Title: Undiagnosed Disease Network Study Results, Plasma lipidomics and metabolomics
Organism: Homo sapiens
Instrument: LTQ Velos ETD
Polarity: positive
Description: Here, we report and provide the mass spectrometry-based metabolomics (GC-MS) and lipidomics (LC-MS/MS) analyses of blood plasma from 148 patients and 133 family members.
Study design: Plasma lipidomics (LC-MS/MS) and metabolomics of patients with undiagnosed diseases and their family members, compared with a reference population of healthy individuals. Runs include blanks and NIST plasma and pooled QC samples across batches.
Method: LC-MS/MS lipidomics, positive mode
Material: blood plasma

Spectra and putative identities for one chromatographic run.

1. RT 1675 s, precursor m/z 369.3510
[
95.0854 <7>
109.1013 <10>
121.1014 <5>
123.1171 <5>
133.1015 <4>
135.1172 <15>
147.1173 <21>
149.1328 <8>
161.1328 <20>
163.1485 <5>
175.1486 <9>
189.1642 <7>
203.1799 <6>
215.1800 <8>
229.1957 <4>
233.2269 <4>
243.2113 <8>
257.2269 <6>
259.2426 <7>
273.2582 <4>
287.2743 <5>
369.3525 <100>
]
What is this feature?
Ion formula C27H45+; adduct and structure open.
Peak formulas, by exact mass: 95.0854: C7H11+; 109.1013: C8H13+; 121.1014: C9H13+; 123.1171: C9H15+; 133.1015: C10H13+; 135.1172: C10H15+; 147.1173: C11H15+; 149.1328: C11H17+; 161.1328: C12H17+; 163.1485: C12H19+; 175.1486: C13H19+; 189.1642: C14H21+; 203.1799: C15H23+; 215.1800: C16H23+; 229.1957: C17H25+; 233.2269: C17H29+; 243.2113: C18H27+; 257.2269: C19H29+; 259.2426: C19H31+; 273.2582: C20H33+; 287.2743: C21H35+; 369.3525: C27H45+ precursor

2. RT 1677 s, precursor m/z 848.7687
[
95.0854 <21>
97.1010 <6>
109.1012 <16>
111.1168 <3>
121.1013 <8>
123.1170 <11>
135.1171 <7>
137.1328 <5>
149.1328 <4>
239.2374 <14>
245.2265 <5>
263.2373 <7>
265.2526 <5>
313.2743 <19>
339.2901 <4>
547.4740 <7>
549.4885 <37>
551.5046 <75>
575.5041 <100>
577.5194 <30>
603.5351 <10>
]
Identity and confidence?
triacylglycerol; TG 50:2; C53H98O6; [M+NH4]+. Only the total of carbons and double bonds is known.
Peak formulas, by exact mass: 95.0854: C7H11+; 97.1010: C7H13+; 109.1012: C8H13+; 121.1013: C9H13+; 123.1170: C9H15+; 135.1171: C10H15+; 137.1328: C10H17+; 149.1328: C11H17+; 239.2374: C16H31O+; 245.2265: C18H29+; 263.2373: C18H31O+; 265.2526: C18H33O+; 313.2743: C19H37O3+; 547.4740: C35H63O4+; 549.4885: C35H65O4+; 551.5046: C35H67O4+; 575.5041: C37H67O4+; 577.5194: C37H69O4+; 603.5351: C39H71O4+

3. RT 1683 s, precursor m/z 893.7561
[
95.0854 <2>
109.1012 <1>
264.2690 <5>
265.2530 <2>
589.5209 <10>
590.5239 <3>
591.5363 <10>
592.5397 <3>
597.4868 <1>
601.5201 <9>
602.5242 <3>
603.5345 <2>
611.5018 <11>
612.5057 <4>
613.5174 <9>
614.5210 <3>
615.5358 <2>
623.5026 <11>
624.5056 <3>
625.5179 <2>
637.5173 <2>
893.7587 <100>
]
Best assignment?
C56H102NaO6+; most likely C56H102O6 as [M+Na]+. No structure assigned.
Peak formulas, by exact mass: 95.0854: C7H11+; 109.1012: C8H13+; 265.2530: C18H33O+; 589.5209: C38H69O4+; 591.5363: C38H71O4+; 623.5026: C39H68NaO4+; 637.5173: C40H70NaO4+; 893.7587: C56H102NaO6+ precursor

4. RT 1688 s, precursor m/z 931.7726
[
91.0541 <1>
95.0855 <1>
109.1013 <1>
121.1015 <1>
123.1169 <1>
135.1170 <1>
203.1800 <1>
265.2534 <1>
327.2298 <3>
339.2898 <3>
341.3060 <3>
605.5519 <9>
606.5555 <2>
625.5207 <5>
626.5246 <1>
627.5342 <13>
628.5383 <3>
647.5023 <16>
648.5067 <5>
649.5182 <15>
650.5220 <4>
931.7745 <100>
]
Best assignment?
C59H104NaO6+; most likely C59H104O6 as [M+Na]+. No structure assigned.
Peak formulas, by exact mass: 95.0855: C7H11+; 109.1013: C8H13+; 121.1015: C9H13+; 203.1800: C15H23+; 265.2534: C18H33O+; 327.2298: C20H32NaO2+; 339.2898: C21H39O3+; 341.3060: C21H41O3+; 605.5519: C39H73O4+; 625.5207: C41H69O4+; 647.5023: C41H68NaO4+; 931.7745: C59H104NaO6+ precursor

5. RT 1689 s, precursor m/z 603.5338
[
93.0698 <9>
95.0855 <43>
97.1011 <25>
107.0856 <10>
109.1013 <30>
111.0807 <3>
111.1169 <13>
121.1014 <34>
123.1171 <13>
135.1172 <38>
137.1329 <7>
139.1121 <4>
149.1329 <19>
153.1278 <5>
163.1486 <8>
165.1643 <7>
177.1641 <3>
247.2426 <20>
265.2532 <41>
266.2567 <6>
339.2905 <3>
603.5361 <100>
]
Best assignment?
Ion formula C39H71O4+; adduct and structure open. Class: Glycerolipids.
Peak formulas, by exact mass: 93.0698: C7H9+; 95.0855: C7H11+; 97.1011: C7H13+; 107.0856: C8H11+; 109.1013: C8H13+; 111.0807: C7H11O+; 111.1169: C8H15+; 121.1014: C9H13+; 123.1171: C9H15+; 135.1172: C10H15+; 137.1329: C10H17+; 139.1121: C9H15O+; 149.1329: C11H17+; 153.1278: C10H17O+; 163.1486: C12H19+; 165.1643: C12H21+; 177.1641: C13H21+; 247.2426: C18H31+; 265.2532: C18H33O+; 339.2905: C21H39O3+; 603.5361: C39H71O4+ precursor

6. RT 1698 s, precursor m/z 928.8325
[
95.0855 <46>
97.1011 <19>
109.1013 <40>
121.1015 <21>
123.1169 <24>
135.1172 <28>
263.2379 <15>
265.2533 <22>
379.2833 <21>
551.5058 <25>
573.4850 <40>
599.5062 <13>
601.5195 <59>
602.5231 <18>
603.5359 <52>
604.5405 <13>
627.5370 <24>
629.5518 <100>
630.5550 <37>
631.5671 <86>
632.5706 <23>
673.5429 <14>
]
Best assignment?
triacylglycerol; TG 56:4; C59H106O6; [M+NH4]+.
Peak formulas, by exact mass: 95.0855: C7H11+; 97.1011: C7H13+; 109.1013: C8H13+; 121.1015: C9H13+; 123.1169: C9H15+; 135.1172: C10H15+; 263.2379: C18H31O+; 265.2533: C18H33O+; 379.2833: C23H39O4+; 551.5058: C35H67O4+; 573.4850: C37H65O4+; 599.5062: C39H67O4+; 601.5195: C39H69O4+; 603.5359: C39H71O4+; 627.5370: C41H71O4+; 629.5518: C41H73O4+; 631.5671: C41H75O4+; 673.5429: C42H73O6+

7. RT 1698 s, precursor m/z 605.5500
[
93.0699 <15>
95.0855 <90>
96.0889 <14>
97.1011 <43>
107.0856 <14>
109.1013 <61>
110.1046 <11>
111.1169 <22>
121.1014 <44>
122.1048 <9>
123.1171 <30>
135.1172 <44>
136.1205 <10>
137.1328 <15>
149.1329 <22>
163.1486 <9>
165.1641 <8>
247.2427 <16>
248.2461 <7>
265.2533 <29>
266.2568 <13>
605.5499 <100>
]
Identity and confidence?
Ion formula C39H73O4+; adduct and structure open. Class: Glycerolipids.
Peak formulas, by exact mass: 93.0699: C7H9+; 95.0855: C7H11+; 97.1011: C7H13+; 107.0856: C8H11+; 109.1013: C8H13+; 111.1169: C8H15+; 121.1014: C9H13+; 123.1171: C9H15+; 135.1172: C10H15+; 137.1328: C10H17+; 149.1329: C11H17+; 163.1486: C12H19+; 165.1641: C12H21+; 247.2427: C18H31+; 265.2533: C18H33O+; 605.5499: C39H73O4+ precursor

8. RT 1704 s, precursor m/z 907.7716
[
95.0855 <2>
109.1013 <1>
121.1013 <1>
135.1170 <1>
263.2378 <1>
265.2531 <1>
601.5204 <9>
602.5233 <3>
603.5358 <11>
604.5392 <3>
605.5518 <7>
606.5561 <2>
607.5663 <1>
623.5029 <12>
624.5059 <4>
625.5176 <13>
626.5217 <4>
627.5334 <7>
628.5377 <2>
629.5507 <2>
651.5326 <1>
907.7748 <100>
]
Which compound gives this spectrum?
C57H104NaO6+; most likely C57H104O6 as [M+Na]+. No structure assigned.
Peak formulas, by exact mass: 95.0855: C7H11+; 109.1013: C8H13+; 121.1013: C9H13+; 135.1170: C10H15+; 263.2378: C18H31O+; 265.2531: C18H33O+; 605.5518: C39H73O4+; 623.5029: C39H68NaO4+; 651.5326: C41H72NaO4+; 907.7748: C57H104NaO6+ precursor

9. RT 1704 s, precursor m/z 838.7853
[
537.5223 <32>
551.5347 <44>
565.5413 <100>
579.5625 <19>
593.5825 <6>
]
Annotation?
Ion formula C52H104NO6+; adduct and structure open.
Peak formulas, by exact mass: 537.5223: C35H69O3+

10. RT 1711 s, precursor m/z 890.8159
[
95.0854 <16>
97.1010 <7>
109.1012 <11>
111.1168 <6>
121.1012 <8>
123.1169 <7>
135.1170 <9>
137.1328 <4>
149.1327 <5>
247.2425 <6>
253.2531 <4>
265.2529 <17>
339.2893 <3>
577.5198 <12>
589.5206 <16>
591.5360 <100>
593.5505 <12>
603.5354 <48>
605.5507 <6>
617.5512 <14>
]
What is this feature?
Lipid: TG 53:2 (C56H104O6, [M+NH4]+). Only the total of carbons and double bonds is known.
Peak formulas, by exact mass: 95.0854: C7H11+; 97.1010: C7H13+; 109.1012: C8H13+; 111.1168: C8H15+; 121.1012: C9H13+; 123.1169: C9H15+; 135.1170: C10H15+; 137.1328: C10H17+; 149.1327: C11H17+; 247.2425: C18H31+; 265.2529: C18H33O+; 577.5198: C37H69O4+; 589.5206: C38H69O4+; 591.5360: C38H71O4+; 593.5505: C38H73O4+; 603.5354: C39H71O4+; 605.5507: C39H73O4+; 617.5512: C40H73O4+

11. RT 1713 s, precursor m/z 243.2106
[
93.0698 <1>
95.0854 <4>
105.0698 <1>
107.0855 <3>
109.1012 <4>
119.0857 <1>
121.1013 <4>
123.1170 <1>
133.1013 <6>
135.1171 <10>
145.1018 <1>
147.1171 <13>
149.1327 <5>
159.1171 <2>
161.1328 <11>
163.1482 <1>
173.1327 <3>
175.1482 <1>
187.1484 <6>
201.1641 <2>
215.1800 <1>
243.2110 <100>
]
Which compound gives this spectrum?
Ion formula C18H27+; adduct and structure open.
Peak formulas, by exact mass: 93.0698: C7H9+; 95.0854: C7H11+; 105.0698: C8H9+; 107.0855: C8H11+; 109.1012: C8H13+; 119.0857: C9H11+; 121.1013: C9H13+; 123.1170: C9H15+; 133.1013: C10H13+; 135.1171: C10H15+; 145.1018: C11H13+; 147.1171: C11H15+; 149.1327: C11H17+; 159.1171: C12H15+; 161.1328: C12H17+; 163.1482: C12H19+; 173.1327: C13H17+; 175.1482: C13H19+; 187.1484: C14H19+; 201.1641: C15H21+; 215.1800: C16H23+; 243.2110: C18H27+ precursor

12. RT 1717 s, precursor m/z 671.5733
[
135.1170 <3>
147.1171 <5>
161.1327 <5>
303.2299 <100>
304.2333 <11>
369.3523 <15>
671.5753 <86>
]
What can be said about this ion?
[M+Na]+ of C45H76O2. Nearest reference: CE 18:2; the fit is partial.
Peak formulas, by exact mass: 161.1327: C12H17+; 303.2299: C18H32NaO2+; 369.3523: C27H45+; 671.5753: C45H76NaO2+ precursor

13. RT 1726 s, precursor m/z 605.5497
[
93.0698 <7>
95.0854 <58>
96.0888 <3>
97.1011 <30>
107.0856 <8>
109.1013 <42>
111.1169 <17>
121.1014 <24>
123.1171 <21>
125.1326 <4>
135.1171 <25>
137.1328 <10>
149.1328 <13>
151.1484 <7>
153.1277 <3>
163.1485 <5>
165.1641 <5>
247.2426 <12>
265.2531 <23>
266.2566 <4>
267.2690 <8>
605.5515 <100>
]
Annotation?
Ion formula C39H73O4+; adduct and structure open.
Peak formulas, by exact mass: 93.0698: C7H9+; 95.0854: C7H11+; 97.1011: C7H13+; 107.0856: C8H11+; 109.1013: C8H13+; 111.1169: C8H15+; 121.1014: C9H13+; 123.1171: C9H15+; 125.1326: C9H17+; 135.1171: C10H15+; 137.1328: C10H17+; 149.1328: C11H17+; 151.1484: C11H19+; 153.1277: C10H17O+; 163.1485: C12H19+; 165.1641: C12H21+; 247.2426: C18H31+; 265.2531: C18H33O+; 267.2690: C18H35O+; 605.5515: C39H73O4+ precursor

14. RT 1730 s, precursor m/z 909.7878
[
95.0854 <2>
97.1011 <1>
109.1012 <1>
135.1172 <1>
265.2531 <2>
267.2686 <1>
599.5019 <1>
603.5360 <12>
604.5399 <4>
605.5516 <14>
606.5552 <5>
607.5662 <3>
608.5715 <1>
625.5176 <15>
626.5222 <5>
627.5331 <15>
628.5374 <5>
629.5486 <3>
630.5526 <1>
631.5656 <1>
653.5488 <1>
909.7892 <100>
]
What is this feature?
C57H106NaO6+; most likely C57H106O6 as [M+Na]+. No structure assigned.
Peak formulas, by exact mass: 95.0854: C7H11+; 97.1011: C7H13+; 109.1012: C8H13+; 135.1172: C10H15+; 265.2531: C18H33O+; 267.2686: C18H35O+; 625.5176: C39H70NaO4+; 653.5488: C41H74NaO4+; 909.7892: C57H106NaO6+ precursor

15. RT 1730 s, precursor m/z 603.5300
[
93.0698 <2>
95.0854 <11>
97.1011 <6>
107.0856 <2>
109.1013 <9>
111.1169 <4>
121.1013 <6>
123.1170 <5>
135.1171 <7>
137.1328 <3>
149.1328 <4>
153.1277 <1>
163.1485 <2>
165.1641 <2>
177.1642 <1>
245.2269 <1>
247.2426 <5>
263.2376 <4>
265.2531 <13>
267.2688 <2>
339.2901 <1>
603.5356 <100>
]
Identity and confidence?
C39H71O4+; most likely C39H72O5 as [M+H-H2O]+. No structure assigned. Class: Glycerolipids.
Peak formulas, by exact mass: 93.0698: C7H9+; 95.0854: C7H11+; 97.1011: C7H13+; 107.0856: C8H11+; 109.1013: C8H13+; 111.1169: C8H15+; 121.1013: C9H13+; 123.1170: C9H15+; 135.1171: C10H15+; 137.1328: C10H17+; 149.1328: C11H17+; 153.1277: C10H17O+; 163.1485: C12H19+; 165.1641: C12H21+; 177.1642: C13H21+; 245.2269: C18H29+; 247.2426: C18H31+; 263.2376: C18H31O+; 265.2531: C18H33O+; 267.2688: C18H35O+; 339.2901: C21H39O3+; 603.5356: C39H71O4+ precursor

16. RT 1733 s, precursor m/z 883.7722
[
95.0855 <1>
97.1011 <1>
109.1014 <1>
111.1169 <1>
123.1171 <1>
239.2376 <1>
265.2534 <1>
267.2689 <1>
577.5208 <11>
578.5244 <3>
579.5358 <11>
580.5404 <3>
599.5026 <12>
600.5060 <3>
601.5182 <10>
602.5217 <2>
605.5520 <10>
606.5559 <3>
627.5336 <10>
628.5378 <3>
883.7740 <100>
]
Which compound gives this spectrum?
C55H104NaO6+; most likely C55H104O6 as [M+Na]+. No structure assigned.
Peak formulas, by exact mass: 95.0855: C7H11+; 97.1011: C7H13+; 109.1014: C8H13+; 111.1169: C8H15+; 123.1171: C9H15+; 239.2376: C16H31O+; 265.2534: C18H33O+; 267.2689: C18H35O+; 577.5208: C37H69O4+; 599.5026: C37H68NaO4+; 605.5520: C39H73O4+; 627.5336: C39H72NaO4+; 883.7740: C55H104NaO6+ precursor

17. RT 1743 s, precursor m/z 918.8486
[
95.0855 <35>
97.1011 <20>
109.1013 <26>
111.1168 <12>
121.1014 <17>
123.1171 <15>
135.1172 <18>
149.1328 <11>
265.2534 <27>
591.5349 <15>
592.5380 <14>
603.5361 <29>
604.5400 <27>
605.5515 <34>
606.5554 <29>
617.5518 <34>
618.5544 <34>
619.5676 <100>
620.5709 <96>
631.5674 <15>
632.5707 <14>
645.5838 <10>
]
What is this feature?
Level 3: TG 55:2 | C58H108O6 | [M+NH4]+. Only the total of carbons and double bonds is known.
Peak formulas, by exact mass: 95.0855: C7H11+; 97.1011: C7H13+; 109.1013: C8H13+; 111.1168: C8H15+; 121.1014: C9H13+; 123.1171: C9H15+; 135.1172: C10H15+; 149.1328: C11H17+; 265.2534: C18H33O+; 591.5349: C38H71O4+; 603.5361: C39H71O4+; 604.5400: C39H72O4+•; 605.5515: C39H73O4+; 617.5518: C40H73O4+; 619.5676: C40H75O4+; 631.5674: C41H75O4+; 645.5838: C42H77O4+

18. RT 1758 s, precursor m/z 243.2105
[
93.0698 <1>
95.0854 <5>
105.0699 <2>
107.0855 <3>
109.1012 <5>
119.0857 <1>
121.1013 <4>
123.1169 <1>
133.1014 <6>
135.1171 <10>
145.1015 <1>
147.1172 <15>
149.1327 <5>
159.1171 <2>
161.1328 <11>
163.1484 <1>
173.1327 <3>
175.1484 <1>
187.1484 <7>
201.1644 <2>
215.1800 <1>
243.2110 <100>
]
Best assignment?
Ion formula C18H27+; adduct and structure open.
Peak formulas, by exact mass: 93.0698: C7H9+; 95.0854: C7H11+; 105.0699: C8H9+; 107.0855: C8H11+; 109.1012: C8H13+; 119.0857: C9H11+; 121.1013: C9H13+; 123.1169: C9H15+; 133.1014: C10H13+; 135.1171: C10H15+; 145.1015: C11H13+; 147.1172: C11H15+; 149.1327: C11H17+; 159.1171: C12H15+; 161.1328: C12H17+; 163.1484: C12H19+; 173.1327: C13H17+; 175.1484: C13H19+; 187.1484: C14H19+; 201.1644: C15H21+; 215.1800: C16H23+; 243.2110: C18H27+ precursor

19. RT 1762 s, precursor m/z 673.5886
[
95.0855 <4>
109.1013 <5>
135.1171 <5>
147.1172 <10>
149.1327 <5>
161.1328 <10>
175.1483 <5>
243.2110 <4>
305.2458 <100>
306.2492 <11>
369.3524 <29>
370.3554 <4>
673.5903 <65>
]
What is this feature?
C45H78NaO2+; most likely C45H78O2 as [M+Na]+. No structure assigned. Class: Steroids and steroid derivatives.
Peak formulas, by exact mass: 109.1013: C8H13+; 135.1171: C10H15+; 147.1172: C11H15+; 149.1327: C11H17+; 161.1328: C12H17+; 175.1483: C13H19+; 305.2458: C18H34NaO2+; 369.3524: C27H45+; 673.5903: C45H78NaO2+ precursor

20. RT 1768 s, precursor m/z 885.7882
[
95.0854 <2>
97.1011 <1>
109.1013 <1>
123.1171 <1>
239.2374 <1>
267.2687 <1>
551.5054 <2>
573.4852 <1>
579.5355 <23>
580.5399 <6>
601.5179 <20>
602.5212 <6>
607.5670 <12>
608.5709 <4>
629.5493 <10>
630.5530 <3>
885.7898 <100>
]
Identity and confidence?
C55H106NaO6+; most likely C55H106O6 as [M+Na]+. No structure assigned.
Peak formulas, by exact mass: 95.0854: C7H11+; 97.1011: C7H13+; 109.1013: C8H13+; 239.2374: C16H31O+; 267.2687: C18H35O+; 551.5054: C35H67O4+; 573.4852: C35H66NaO4+; 601.5179: C37H70NaO4+; 629.5493: C39H74NaO4+; 885.7898: C55H106NaO6+ precursor

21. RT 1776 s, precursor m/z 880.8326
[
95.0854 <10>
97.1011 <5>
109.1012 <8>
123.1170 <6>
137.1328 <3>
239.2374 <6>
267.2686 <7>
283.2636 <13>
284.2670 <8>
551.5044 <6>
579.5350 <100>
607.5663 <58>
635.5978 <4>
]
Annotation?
[M+NH4]+ of TG 52:0, C55H106O6 (rule-based lipid annotation).
Peak formulas, by exact mass: 95.0854: C7H11+; 97.1011: C7H13+; 109.1012: C8H13+; 123.1170: C9H15+; 239.2374: C16H31O+; 267.2686: C18H35O+; 283.2636: C18H35O2+; 551.5044: C35H67O4+; 579.5350: C37H71O4+; 607.5663: C39H75O4+; 635.5978: C41H79O4+

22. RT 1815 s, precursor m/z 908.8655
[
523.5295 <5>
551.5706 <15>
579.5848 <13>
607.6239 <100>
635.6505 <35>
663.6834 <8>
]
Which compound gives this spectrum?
Ion formula C57H114NO6+; adduct and structure open.

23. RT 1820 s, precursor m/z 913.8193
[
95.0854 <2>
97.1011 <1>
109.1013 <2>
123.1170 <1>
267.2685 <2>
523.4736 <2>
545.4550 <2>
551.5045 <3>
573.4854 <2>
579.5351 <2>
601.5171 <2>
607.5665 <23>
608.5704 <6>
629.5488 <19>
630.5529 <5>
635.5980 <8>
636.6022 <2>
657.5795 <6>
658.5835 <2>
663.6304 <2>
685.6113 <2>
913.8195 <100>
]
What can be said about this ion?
C57H110NaO6+; most likely C57H110O6 as [M+Na]+. No structure assigned. Class: Glycerolipids.
Peak formulas, by exact mass: 95.0854: C7H11+; 97.1011: C7H13+; 109.1013: C8H13+; 123.1170: C9H15+; 267.2685: C18H35O+; 523.4736: C33H63O4+; 545.4550: C33H62NaO4+; 573.4854: C35H66NaO4+; 601.5171: C37H70NaO4+; 629.5488: C39H74NaO4+; 657.5795: C41H78NaO4+; 663.6304: C43H83O4+; 685.6113: C43H82NaO4+; 913.8195: C57H110NaO6+ precursor
